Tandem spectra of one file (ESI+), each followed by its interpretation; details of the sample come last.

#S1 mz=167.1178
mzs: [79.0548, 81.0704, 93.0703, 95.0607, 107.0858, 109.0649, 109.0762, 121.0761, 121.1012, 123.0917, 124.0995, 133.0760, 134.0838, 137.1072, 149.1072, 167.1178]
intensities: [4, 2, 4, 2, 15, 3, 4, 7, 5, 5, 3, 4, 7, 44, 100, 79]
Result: Composition C9H15N2O+; not identified further. RT = 8.4 min.
Fragment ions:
93.0703 C7H9+ loss of C2H6N2O
107.0858 C8H11+ loss of CH4N2O
121.0761 C7H9N2+ loss of C2H6O
123.0917 C7H11N2+ loss of C2H4O
133.0760 C8H9N2+ loss of CH6O
137.1072 C8H13N2+ loss of CH2O
149.1072 C9H13N2+ loss of H2O
167.1178 precursor

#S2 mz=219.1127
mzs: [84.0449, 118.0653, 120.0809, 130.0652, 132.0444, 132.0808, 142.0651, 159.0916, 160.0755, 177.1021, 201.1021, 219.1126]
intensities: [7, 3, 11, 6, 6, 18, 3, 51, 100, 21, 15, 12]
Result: Likely formula C12H14N2O2 ([M+H]+, ion C12H15N2O2+). RT = 8.3 min.
Possible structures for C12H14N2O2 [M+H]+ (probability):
N-Acetylserotonin, CC(=O)NCCc1c[nH]c2ccc(O)cc12, p=0.11
3a-acetoxyl-1,2,3,3a,8,8a-hexahydropyrrolo-[2,3-b]indol, CC(=O)OC12CCNC1Nc1ccccc12, p=0.03
none of these, p=0.86
Fragment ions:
84.0449 C4H6NO+
120.0809 C8H10N+ loss of C4H5NO2
130.0652 C9H8N+ loss of C3H7NO2
132.0444 C8H6NO+ loss of C4H9NO
132.0808 C9H10N+ loss of C3H5NO2
159.0916 C10H11N2+ loss of C2H4O2
160.0755 C10H10NO+ loss of C2H5NO
177.1021 C10H13N2O+ loss of C2H2O
201.1021 C12H13N2O+ loss of H2O
219.1126 precursor

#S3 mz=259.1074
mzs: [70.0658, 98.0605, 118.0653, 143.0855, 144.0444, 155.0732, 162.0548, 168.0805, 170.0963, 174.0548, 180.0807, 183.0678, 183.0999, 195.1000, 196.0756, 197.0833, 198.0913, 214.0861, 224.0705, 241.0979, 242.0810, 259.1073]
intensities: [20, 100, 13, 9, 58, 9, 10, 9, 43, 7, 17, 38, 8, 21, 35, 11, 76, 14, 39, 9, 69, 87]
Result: Likely formula C14H14N2O3 ([M+H]+, ion C14H15N2O3+). RT = 8.9 min.
Fragment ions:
70.0658 C4H8N+
98.0605 C5H8NO+
118.0653 C8H8N+
143.0855 C11H11+
144.0444 C9H6NO+
162.0548 C9H8NO2+ loss of C5H7NO
168.0805 C12H10N+ loss of C2H5NO3
170.0963 C12H12N+ loss of C2H3NO3
174.0548 C10H8NO2+ loss of C4H7NO
180.0807 C13H10N+ loss of CH5NO3
183.0678 C12H9NO+•
196.0756 C13H10NO+ loss of CH5NO2
197.0833 C13H11NO+•
198.0913 C13H12NO+ loss of CH3NO2
214.0861 C13H12NO2+ loss of CH3NO
224.0705 C14H10NO2+ loss of H2O + NH3
241.0979 C14H13N2O2+ loss of H2O
242.0810 C14H12NO3+ loss of NH3
259.1073 precursor

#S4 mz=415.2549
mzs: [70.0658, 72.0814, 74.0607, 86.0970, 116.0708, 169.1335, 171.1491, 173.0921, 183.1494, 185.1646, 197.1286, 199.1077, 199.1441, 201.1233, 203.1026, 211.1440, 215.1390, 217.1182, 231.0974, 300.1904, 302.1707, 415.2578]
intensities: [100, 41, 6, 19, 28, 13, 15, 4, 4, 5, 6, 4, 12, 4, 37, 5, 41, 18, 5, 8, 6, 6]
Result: Likely formula C19H34N4O6 ([M+H]+, ion C19H35N4O6+). RT = 7.5 min.
Fragment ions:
70.0658 C4H8N+
72.0814 C4H10N+
74.0607 C3H8NO+
86.0970 C5H12N+
116.0708 C5H10NO2+
169.1335 C9H17N2O+
171.1491 C9H19N2O+
183.1494 C10H19N2O+
185.1646 C10H21N2O+
197.1286 C10H17N2O2+
199.1077 C9H15N2O3+
199.1441 C10H19N2O2+
201.1233 C9H17N2O3+
203.1026 C8H15N2O4+
211.1440 C11H19N2O2+
215.1390 C10H19N2O3+
217.1182 C9H17N2O4+
231.0974 C9H15N2O5+
302.1707 C13H24N3O5+
415.2578 precursor

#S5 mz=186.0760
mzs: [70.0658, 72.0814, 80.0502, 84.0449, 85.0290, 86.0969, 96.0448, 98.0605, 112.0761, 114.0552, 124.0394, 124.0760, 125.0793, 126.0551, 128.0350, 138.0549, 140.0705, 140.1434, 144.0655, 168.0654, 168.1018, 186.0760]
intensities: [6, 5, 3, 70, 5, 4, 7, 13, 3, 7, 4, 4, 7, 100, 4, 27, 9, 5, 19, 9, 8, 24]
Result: Composition C8H12NO4+; not identified further. RT = 7.2 min.
Fragment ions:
70.0658 C4H8N+
72.0814 C4H10N+
84.0449 C4H6NO+
85.0290 C4H5O2+
96.0448 C5H6NO+ loss of C3H6O3
98.0605 C5H8NO+ loss of C3H4O3
114.0552 C5H8NO2+ loss of C3H4O2
124.0394 C6H6NO2+ loss of C2H6O2
126.0551 C6H8NO2+ loss of C2H4O2
128.0350 C5H6NO3+ loss of C3H6O
138.0549 C7H8NO2+ loss of CH4O2
140.0705 C7H10NO2+ loss of CH2O2
144.0655 C6H10NO3+ loss of C2H2O
168.0654 C8H10NO3+ loss of H2O
186.0760 precursor

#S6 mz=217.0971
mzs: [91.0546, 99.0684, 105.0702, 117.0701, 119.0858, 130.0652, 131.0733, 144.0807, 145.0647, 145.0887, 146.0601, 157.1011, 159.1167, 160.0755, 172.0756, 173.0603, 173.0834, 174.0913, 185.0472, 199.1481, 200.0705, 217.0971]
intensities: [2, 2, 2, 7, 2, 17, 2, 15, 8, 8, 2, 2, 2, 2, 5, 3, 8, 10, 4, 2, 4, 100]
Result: Likely formula C12H12N2O2 ([M+H]+, ion C12H13N2O2+). RT = 8.8 min.
Fragment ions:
91.0546 C7H7+
105.0702 C8H9+
117.0701 C9H9+
119.0858 C9H11+ loss of C3H2N2O2
130.0652 C9H8N+ loss of C3H5NO2
144.0807 C10H10N+ loss of C2H3NO2
145.0647 C10H9O+ loss of C2H4N2O
145.0887 C10H11N+•
146.0601 C9H8NO+ loss of C3H5NO
160.0755 C10H10NO+ loss of C2H3NO
172.0756 C11H10NO+ loss of CH3NO
173.0603 C11H9O2+ loss of CH4N2
173.0834 C11H11NO+•
174.0913 C11H12NO+ loss of HNCO
185.0472 C11H7NO2+•
200.0705 C12H10NO2+ loss of NH3
217.0971 precursor

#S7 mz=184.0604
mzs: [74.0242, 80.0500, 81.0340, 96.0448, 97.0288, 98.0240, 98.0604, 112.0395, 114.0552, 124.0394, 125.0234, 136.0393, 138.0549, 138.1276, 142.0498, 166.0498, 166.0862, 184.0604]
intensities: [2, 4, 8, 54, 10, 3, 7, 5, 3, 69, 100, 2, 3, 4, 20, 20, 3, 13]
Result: Composition C8H10NO4+; not identified further. RT = 7.8 min.
Fragment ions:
80.0500 C5H6N+
81.0340 C5H5O+
96.0448 C5H6NO+ loss of C3H4O3
97.0288 C5H5O2+ loss of C3H5NO2
98.0604 C5H8NO+ loss of C3H2O3
112.0395 C5H6NO2+ loss of C3H4O2
124.0394 C6H6NO2+ loss of C2H4O2
125.0234 C6H5O3+ loss of C2H5NO
142.0498 C6H8NO3+ loss of C2H2O
166.0498 C8H8NO3+ loss of H2O
184.0604 precursor

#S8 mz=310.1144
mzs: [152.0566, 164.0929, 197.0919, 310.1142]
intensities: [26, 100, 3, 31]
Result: Likely formula C12H15N5O5 ([M+H]+, ion C12H16N5O5+). Class: Purine nucleosides. RT = 8.0 min.
Possible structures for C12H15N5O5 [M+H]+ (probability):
CN(C)c1ncnc2c1ncn2C1OC(C(=O)O)C(O)C1O, p=0.08
CCNc1ncnc2c1ncn2C1OC(C(=O)O)C(O)C1O (in silico), p=0.07
Nc1nc2c(ncn2C2OC3(CO)COCC2C3O)c(=O)[nH]1, p=0.04
none of these, p=0.81
Fragment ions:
152.0566 C5H6N5O+
164.0929 C7H10N5+
310.1142 precursor

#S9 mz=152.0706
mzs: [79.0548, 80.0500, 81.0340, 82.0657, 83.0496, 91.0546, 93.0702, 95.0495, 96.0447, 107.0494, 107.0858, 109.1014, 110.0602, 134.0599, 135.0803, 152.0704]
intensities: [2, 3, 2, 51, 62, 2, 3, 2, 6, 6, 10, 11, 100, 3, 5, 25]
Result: Composition C8H10NO2+; not identified further. RT = 8.6 min.
Fragment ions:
82.0657 C5H8N+ loss of C3H2O2
83.0496 C5H7O+ loss of C3H3NO
96.0447 C5H6NO+ loss of C3H4O
107.0494 C7H7O+ loss of CH3NO
110.0602 C6H8NO+ loss of C2H2O
152.0704 precursor

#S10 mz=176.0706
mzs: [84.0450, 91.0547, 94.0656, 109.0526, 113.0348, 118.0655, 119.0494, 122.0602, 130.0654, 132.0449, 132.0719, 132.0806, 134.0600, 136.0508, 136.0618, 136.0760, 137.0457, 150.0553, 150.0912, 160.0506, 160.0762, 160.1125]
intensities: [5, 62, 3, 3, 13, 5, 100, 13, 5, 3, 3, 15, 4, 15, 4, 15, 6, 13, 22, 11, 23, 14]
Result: Composition C10H10NO2+; not identified further. RT = 7.3 min.
Fragment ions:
84.0450 C4H6NO+ loss of C6H4O
91.0547 C7H7+ loss of C3H3NO2
118.0655 C8H8N+ loss of C2H2O2
119.0494 C8H7O+ loss of C2H3NO
122.0602 C7H8NO+ loss of C3H2O
130.0654 C9H8N+ loss of CH2O2
132.0806 C9H10N+ loss of CO2
150.0553 C8H8NO2+ loss of C2H2

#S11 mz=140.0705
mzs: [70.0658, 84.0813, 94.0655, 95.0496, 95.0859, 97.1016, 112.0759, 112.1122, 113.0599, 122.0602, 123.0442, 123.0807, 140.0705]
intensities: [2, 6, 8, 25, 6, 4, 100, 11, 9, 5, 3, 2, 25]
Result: Composition C7H10NO2+; not identified further. RT = 8.4 min.
Fragment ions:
84.0813 C5H10N+ loss of C2O2
94.0655 C6H8N+ loss of CH2O2
95.0496 C6H7O+ loss of CH3NO
112.0759 C6H10NO+ loss of CO
113.0599 C6H9O2+ loss of HCN
122.0602 C7H8NO+ loss of H2O
140.0705 precursor

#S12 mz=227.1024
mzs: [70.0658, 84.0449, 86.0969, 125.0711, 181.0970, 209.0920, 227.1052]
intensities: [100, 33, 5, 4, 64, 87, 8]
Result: Likely formula C10H14N2O4 ([M+H]+, ion C10H15N2O4+). RT = 7.1 min.
Possible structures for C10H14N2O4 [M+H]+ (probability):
Cyclo(Pro-Glu), O=C(O)CCC1NC(=O)C2CCCN2C1=O, p=0.58
CC(C(=O)O)N1CC(=O)N2CCCC2C1=O, p=0.04
none of these, p=0.38
Fragment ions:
70.0658 C4H8N+
84.0449 C4H6NO+
86.0969 C5H12N+
125.0711 C6H9N2O+
181.0970 C9H13N2O2+ loss of CH2O2
209.0920 C10H13N2O3+ loss of H2O
227.1052 precursor

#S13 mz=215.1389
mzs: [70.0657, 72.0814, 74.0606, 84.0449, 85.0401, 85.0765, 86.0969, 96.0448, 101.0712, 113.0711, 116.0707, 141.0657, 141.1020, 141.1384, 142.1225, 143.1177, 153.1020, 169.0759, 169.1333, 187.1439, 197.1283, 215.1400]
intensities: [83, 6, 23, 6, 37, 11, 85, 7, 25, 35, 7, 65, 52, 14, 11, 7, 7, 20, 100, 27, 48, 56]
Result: Likely formula C10H18N2O3 ([M+H]+, ion C10H19N2O3+). RT = 7.4 min.
Possible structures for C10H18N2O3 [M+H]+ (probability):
3-butan-2-yl-6-(1-hydroxyethyl)piperazine-2,5-dione, CCC(C)C1NC(=O)C(C(C)O)NC1=O (in silico), p=0.10
CC(C)CC1NC(=O)C(C(C)O)NC1=O, p=0.06
none of these, p=0.84
Fragment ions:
70.0657 C4H8N+
72.0814 C4H10N+
74.0606 C3H8NO+
84.0449 C4H6NO+
85.0401 C3H5N2O+
85.0765 C4H9N2+
86.0969 C5H12N+
96.0448 C5H6NO+
101.0712 C4H9N2O+
113.0711 C5H9N2O+
116.0707 C5H10NO2+ loss of C5H9NO
141.0657 C6H9N2O2+ loss of C4H10O
141.1020 C7H13N2O+ loss of C3H6O2
141.1384 C8H17N2+ loss of C2H2O3
142.1225 C8H16NO+ loss of C2H3NO2
143.1177 C7H15N2O+ loss of C3H4O2
153.1020 C8H13N2O+ loss of C2H6O2
169.1333 C9H17N2O+ loss of CH2O2
187.1439 C9H19N2O2+ loss of CO
197.1283 C10H17N2O2+ loss of H2O
215.1400 precursor

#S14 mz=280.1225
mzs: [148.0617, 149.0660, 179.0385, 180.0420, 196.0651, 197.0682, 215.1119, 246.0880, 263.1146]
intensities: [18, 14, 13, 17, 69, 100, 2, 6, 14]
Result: Not annotated. RT = 8.3 min

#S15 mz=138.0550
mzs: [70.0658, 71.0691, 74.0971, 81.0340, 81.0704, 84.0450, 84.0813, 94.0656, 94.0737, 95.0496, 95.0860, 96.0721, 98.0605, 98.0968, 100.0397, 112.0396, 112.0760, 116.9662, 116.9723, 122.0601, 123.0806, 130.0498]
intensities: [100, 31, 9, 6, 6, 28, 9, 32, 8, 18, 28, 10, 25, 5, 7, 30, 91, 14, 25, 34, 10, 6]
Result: Composition C7H8NO2+; not identified further. May be an in-source fragment. RT = 7.4 min.
Fragment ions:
81.0340 C5H5O+ loss of C2H3NO
84.0450 C4H6NO+ loss of C3H2O
94.0656 C6H8N+ loss of CO2
95.0496 C6H7O+ loss of HNCO
100.0397 C4H6NO2+ loss of C3H2
112.0396 C5H6NO2+ loss of C2H2

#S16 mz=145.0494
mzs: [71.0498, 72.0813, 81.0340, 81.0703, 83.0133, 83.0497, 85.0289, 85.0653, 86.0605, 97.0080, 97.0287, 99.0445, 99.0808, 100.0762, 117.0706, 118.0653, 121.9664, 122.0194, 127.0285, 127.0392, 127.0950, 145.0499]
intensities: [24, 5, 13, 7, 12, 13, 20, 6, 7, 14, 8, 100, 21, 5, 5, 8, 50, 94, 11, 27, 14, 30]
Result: Composition C6H9O4+; not identified further. May be an in-source fragment. RT = 7.2 min.
Fragment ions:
71.0498 C4H7O+ loss of C2H2O3
81.0340 C5H5O+ loss of CH2O2 + H2O
83.0133 C4H3O2+ loss of C2H6O2
83.0497 C5H7O+ loss of CH2O3
85.0289 C4H5O2+ loss of C2H4O2
97.0287 C5H5O2+ loss of CH4O2
99.0445 C5H7O2+ loss of CH2O2
127.0392 C6H7O3+ loss of H2O
145.0499 precursor

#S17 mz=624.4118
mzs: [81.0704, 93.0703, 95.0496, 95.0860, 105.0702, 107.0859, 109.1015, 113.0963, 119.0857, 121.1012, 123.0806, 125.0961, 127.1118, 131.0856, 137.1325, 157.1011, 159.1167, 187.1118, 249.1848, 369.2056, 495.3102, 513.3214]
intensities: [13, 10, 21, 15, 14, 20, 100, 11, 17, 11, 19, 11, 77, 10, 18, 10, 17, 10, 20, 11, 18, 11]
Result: Composition C34H58NO9+; not identified further. RT = 8.8 min.
Fragment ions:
81.0704 C6H9+
93.0703 C7H9+
95.0496 C6H7O+
95.0860 C7H11+
105.0702 C8H9+
107.0859 C8H11+
109.1015 C8H13+
113.0963 C7H13O+
119.0857 C9H11+
121.1012 C9H13+
123.0806 C8H11O+
125.0961 C8H13O+
127.1118 C8H15O+
131.0856 C10H11+
137.1325 C10H17+
157.1011 C12H13+
159.1167 C12H15+
187.1118 C13H15O+
249.1848 C16H25O2+
495.3102 C31H43O5+
513.3214 C31H45O6+

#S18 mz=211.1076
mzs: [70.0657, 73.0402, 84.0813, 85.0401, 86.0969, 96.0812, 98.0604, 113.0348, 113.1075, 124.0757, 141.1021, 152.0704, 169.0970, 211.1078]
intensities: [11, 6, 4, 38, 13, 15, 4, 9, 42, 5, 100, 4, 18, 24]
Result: Composition C10H15N2O3+; not identified further. RT = 7.3 min.
Fragment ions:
70.0657 C4H8N+
73.0402 C2H5N2O+
85.0401 C3H5N2O+
86.0969 C5H12N+
96.0812 C6H10N+
113.0348 C4H5N2O2+ loss of C6H10O
113.1075 C6H13N2+ loss of C4H2O3
124.0757 C7H10NO+ loss of C3H5NO2
141.1021 C7H13N2O+ loss of C3H2O2
152.0704 C8H10NO2+ loss of C2H5NO
169.0970 C8H13N2O2+ loss of C2H2O
211.1078 precursor

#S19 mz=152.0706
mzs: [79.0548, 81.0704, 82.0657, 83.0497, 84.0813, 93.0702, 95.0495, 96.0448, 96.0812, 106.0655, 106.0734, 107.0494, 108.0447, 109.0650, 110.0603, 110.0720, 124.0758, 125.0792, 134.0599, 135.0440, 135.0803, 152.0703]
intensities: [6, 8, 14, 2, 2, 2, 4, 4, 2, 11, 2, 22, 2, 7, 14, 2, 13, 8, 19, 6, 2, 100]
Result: Composition C8H10NO2+; not identified further. RT = 8.1 min.
Fragment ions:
79.0548 C6H7+ loss of C2H3NO2
81.0704 C6H9+ loss of C2HNO2
82.0657 C5H8N+ loss of C3H2O2
83.0497 C5H7O+ loss of C3H3NO
93.0702 C7H9+ loss of CHNO2
95.0495 C6H7O+ loss of C2H3NO
96.0448 C5H6NO+ loss of C3H4O
96.0812 C6H10N+ loss of C2O2
106.0655 C7H8N+ loss of CH2O2
107.0494 C7H7O+ loss of CH3NO
108.0447 C6H6NO+ loss of C2H4O
109.0650 C7H9O+ loss of HNCO
110.0603 C6H8NO+ loss of C2H2O
124.0758 C7H10NO+ loss of CO
134.0599 C8H8NO+ loss of H2O
135.0440 C8H7O2+ loss of NH3
152.0703 precursor

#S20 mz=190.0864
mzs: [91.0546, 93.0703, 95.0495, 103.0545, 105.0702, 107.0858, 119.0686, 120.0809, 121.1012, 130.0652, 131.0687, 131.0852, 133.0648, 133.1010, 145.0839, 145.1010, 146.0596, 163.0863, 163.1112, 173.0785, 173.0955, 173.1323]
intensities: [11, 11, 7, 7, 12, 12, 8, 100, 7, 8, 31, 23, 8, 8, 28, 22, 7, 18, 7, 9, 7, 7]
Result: Likely formula C11H11NO2 ([M+H]+, ion C11H12NO2+). RT = 8.7 min.
Fragment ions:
91.0546 C7H7+ loss of C4H5NO2
93.0703 C7H9+ loss of C4H3NO2
95.0495 C6H7O+ loss of C5H5NO
103.0545 C8H7+ loss of C3H5NO2
105.0702 C8H9+ loss of C3H3NO2
107.0858 C8H11+ loss of C3HNO2
120.0809 C8H10N+ loss of C3H2O2
130.0652 C9H8N+ loss of C2H4O2
131.0852 C10H11+ loss of CHNO2
133.0648 C9H9O+ loss of C2H3NO
146.0596 C9H8NO+ loss of C2H4O

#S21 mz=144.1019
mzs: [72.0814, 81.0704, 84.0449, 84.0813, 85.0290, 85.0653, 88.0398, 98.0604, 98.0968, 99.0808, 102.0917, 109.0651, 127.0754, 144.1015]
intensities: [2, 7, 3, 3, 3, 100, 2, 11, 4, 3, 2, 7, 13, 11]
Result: Composition C7H14NO2+; not identified further. RT = 7.8 min.
Fragment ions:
81.0704 C6H9+ loss of CH5NO2
85.0653 C5H9O+ loss of C2H5NO
98.0604 C5H8NO+ loss of C2H6O
109.0651 C7H9O+ loss of H2O + NH3
127.0754 C7H11O2+ loss of NH3
144.1015 precursor

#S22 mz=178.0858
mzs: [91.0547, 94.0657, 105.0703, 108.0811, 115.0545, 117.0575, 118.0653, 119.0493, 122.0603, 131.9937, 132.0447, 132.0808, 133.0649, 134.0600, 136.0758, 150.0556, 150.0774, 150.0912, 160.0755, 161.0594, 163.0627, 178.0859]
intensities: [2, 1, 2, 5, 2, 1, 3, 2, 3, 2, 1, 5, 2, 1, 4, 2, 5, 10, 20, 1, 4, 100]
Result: Composition C10H12NO2+; not identified further. RT = 8.1 min.
Fragment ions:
91.0547 C7H7+ loss of C3H5NO2
94.0657 C6H8N+ loss of C4H4O2
105.0703 C8H9+ loss of C2H3NO2
108.0811 C7H10N+ loss of C3H2O2
115.0545 C9H7+ loss of CH5NO2
118.0653 C8H8N+ loss of C2H4O2
119.0493 C8H7O+ loss of C2H5NO
122.0603 C7H8NO+ loss of C3H4O
132.0447 C8H6NO+ loss of C2H6O
132.0808 C9H10N+ loss of CH2O2
133.0649 C9H9O+ loss of CH3NO
134.0600 C8H8NO+ loss of C2H4O
136.0758 C8H10NO+ loss of C2H2O
150.0556 C8H8NO2+ loss of C2H4
150.0912 C9H12NO+ loss of CO
160.0755 C10H10NO+ loss of H2O
161.0594 C10H9O2+ loss of NH3
163.0627 C9H9NO2+•
178.0859 precursor

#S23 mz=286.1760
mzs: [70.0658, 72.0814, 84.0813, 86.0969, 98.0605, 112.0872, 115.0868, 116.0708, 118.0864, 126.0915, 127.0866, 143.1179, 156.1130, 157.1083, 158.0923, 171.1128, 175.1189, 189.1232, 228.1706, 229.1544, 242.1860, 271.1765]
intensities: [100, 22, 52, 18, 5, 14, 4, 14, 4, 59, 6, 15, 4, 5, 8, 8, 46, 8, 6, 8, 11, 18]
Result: Likely formula C13H23N3O4 ([M+H]+, ion C13H24N3O4+). RT = 7.5 min.
Fragment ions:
70.0658 C4H8N+
72.0814 C4H10N+
84.0813 C5H10N+
86.0969 C5H12N+
98.0605 C5H8NO+
112.0872 C5H10N3+
116.0708 C5H10NO2+
126.0915 C7H12NO+
127.0866 C6H11N2O+
143.1179 C7H15N2O+
156.1130 C7H14N3O+
158.0923 C6H12N3O2+
171.1128 C8H15N2O2+
189.1232 C8H17N2O3+ loss of C5H7NO
228.1706 C11H22N3O2+ loss of C2H2O2
229.1544 C11H21N2O3+ loss of C2H3NO
242.1860 C12H24N3O2+ loss of CO2

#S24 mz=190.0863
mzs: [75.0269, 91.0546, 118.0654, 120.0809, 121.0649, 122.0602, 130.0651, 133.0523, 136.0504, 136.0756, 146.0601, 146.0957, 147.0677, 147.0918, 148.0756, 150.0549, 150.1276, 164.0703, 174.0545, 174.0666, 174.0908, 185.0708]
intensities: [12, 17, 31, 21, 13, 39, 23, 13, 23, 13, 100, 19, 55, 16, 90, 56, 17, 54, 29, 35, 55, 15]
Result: Composition C11H12NO2+; not identified further. RT = 8.2 min.
Possible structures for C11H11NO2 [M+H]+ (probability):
1-(5-hydroxy-1H-indol-3-yl)propan-2-one, CC(=O)Cc1c[nH]c2ccc(O)cc12, p=0.10
none of these, p=0.90
Fragment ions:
91.0546 C7H7+ loss of C4H5NO2
118.0654 C8H8N+ loss of C3H4O2
120.0809 C8H10N+ loss of C3H2O2
121.0649 C8H9O+ loss of C3H3NO
122.0602 C7H8NO+ loss of C4H4O
130.0651 C9H8N+ loss of C2H4O2
133.0523 C8H7NO+•
136.0756 C8H10NO+ loss of C3H2O
146.0601 C9H8NO+ loss of C2H4O
146.0957 C10H12N+ loss of CO2
147.0677 C9H9NO+•
148.0756 C9H10NO+ loss of C2H2O
150.0549 C8H8NO2+ loss of C3H4
164.0703 C9H10NO2+ loss of C2H2
174.0545 C10H8NO2+ loss of CH4

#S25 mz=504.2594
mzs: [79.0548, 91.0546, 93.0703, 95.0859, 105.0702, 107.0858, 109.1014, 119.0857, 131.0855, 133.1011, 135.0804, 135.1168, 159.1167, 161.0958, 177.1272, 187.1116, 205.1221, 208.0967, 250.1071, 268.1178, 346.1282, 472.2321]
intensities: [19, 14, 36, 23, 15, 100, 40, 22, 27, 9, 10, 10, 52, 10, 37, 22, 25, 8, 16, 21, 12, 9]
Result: Best ion formula, uncertain: C27H38NO8+. RT = 8.8 min.
Fragment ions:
79.0548 C6H7+
91.0546 C7H7+
93.0703 C7H9+
95.0859 C7H11+
105.0702 C8H9+
107.0858 C8H11+
109.1014 C8H13+
119.0857 C9H11+
131.0855 C10H11+
133.1011 C10H13+
135.0804 C9H11O+
135.1168 C10H15+
159.1167 C12H15+
161.0958 C11H13O+
177.1272 C12H17O+
187.1116 C13H15O+
205.1221 C13H17O2+
208.0967 C11H14NO3+
250.1071 C13H16NO4+
268.1178 C13H18NO5+
346.1282 C18H20NO6+
472.2321 C26H34NO7+ loss of CH4O

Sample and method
Organism listed for the study: Streptomyces
Acquired on: Q Exactive
Genotype: wild type
Medium: MYM
Extract: methanol
Data set: Comparative genomics metabolomics analysis of Streptomyces species
